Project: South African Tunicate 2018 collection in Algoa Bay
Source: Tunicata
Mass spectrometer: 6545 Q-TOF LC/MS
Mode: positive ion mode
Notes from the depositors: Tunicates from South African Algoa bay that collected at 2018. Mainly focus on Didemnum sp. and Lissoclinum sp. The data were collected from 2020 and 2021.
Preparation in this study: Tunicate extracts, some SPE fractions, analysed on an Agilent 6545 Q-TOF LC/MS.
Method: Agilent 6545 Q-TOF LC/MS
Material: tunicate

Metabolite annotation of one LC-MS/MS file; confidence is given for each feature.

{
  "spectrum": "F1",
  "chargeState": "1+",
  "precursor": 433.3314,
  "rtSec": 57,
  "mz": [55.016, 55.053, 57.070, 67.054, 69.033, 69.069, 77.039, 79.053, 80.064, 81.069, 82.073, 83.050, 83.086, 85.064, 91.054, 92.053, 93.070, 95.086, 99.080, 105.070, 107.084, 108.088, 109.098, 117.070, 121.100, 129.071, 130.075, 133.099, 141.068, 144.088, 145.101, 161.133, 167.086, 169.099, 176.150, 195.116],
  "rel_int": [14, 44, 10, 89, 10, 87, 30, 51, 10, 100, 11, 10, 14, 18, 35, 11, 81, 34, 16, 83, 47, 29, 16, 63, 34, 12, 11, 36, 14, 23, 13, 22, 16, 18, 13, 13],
  "assignment": ["", "", "C4H9+", "C5H7+", "", "C5H9+", "", "C6H7+", "", "C6H9+", "", "", "C6H11+", "", "C7H7+", "", "C7H9+", "C7H11+", "C6H11O+", "C8H9+", "", "", "", "C9H9+", "C9H13+", "", "", "", "", "", "C11H13+", "C12H17+", "", "", "", "C15H15+"]
}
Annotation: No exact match. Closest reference: Methyl Deoxycholate, COC(=O)CCC(C)C1CCC2C3CCC4CC(O)CCC4(C)C3CC(O)C12C ([M+H]+ 407.3156), shifted by +26.0157 (+C2H2). 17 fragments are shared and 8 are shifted. Formula C27H44O4, [M+H]+. The link is tentative.

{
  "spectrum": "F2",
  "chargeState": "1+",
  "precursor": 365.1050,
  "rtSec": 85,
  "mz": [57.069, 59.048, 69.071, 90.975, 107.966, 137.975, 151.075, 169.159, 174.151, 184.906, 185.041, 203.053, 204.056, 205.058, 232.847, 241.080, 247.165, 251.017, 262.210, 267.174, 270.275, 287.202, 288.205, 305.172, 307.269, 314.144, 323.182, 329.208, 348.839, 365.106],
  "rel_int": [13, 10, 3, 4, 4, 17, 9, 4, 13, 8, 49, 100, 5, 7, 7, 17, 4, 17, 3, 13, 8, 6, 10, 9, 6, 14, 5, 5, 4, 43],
  "assignment": ["C4H9+", "C3H7O+", "", "", "", "", "C9H11O2+", "", "", "", "C6H10NaO5+", "C6H12NaO6+", "", "", "", "", "", "", "", "", "", "", "", "", "", "", "", "", "", "precursor"]
}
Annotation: Composition C12H22NaO11+; not identified further. Estimated probability 0.99.

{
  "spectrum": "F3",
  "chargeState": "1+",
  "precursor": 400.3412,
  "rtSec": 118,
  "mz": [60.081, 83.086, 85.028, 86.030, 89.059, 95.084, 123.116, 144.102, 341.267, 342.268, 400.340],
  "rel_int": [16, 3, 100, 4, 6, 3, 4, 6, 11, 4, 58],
  "assignment": ["C3H10N+", "", "C4H5O2+", "", "", "", "", "C7H14NO2+", "C20H37O4+ (C3H9N lost)", "", "precursor"]
}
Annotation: Composition C23H46NO4+; not identified further. Class: Fatty Acyls. Estimated probability 1.00.

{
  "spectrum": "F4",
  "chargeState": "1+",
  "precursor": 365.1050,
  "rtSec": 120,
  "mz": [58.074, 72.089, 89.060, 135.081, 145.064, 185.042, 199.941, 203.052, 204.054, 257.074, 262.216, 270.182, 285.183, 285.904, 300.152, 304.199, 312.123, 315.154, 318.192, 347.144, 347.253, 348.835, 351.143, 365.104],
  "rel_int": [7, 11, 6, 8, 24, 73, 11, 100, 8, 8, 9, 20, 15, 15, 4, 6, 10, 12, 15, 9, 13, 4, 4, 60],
  "assignment": ["", "", "C4H9O2+", "C9H11O+", "", "C6H10NaO5+", "", "C6H12NaO6+", "", "", "", "", "", "", "", "", "", "", "", "", "", "", "", "precursor"]
}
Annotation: Composition C12H22NaO11+; not identified further. Estimated probability 0.99.

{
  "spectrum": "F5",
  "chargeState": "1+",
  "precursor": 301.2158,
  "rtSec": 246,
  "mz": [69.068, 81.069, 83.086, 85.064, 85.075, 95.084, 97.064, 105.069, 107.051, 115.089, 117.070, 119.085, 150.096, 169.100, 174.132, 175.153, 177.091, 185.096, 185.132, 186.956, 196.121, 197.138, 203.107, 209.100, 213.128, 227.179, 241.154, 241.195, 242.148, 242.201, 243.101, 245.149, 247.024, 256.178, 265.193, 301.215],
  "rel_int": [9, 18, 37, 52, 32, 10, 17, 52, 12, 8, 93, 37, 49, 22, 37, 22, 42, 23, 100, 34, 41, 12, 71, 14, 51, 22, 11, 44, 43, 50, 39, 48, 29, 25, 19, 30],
  "assignment": ["", "C6H9+", "C6H11+", "C5H9O+", "", "", "C6H9O+", "C8H9+", "", "", "C9H9+", "C9H11+", "", "C13H13+", "", "", "C11H13O2+", "C13H13O+", "C14H17+", "", "", "", "C13H15O2+ (C7H14 lost)", "", "C15H17O+ (C5H12O lost)", "C17H23+ (C3H6O2 lost)", "", "C18H25+ (C2H4O2 lost)", "", "", "", "", "", "", "C20H25+ (2 H2O lost)", "precursor"]
}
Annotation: Composition C20H29O2+; not identified further. Estimated probability 0.97.
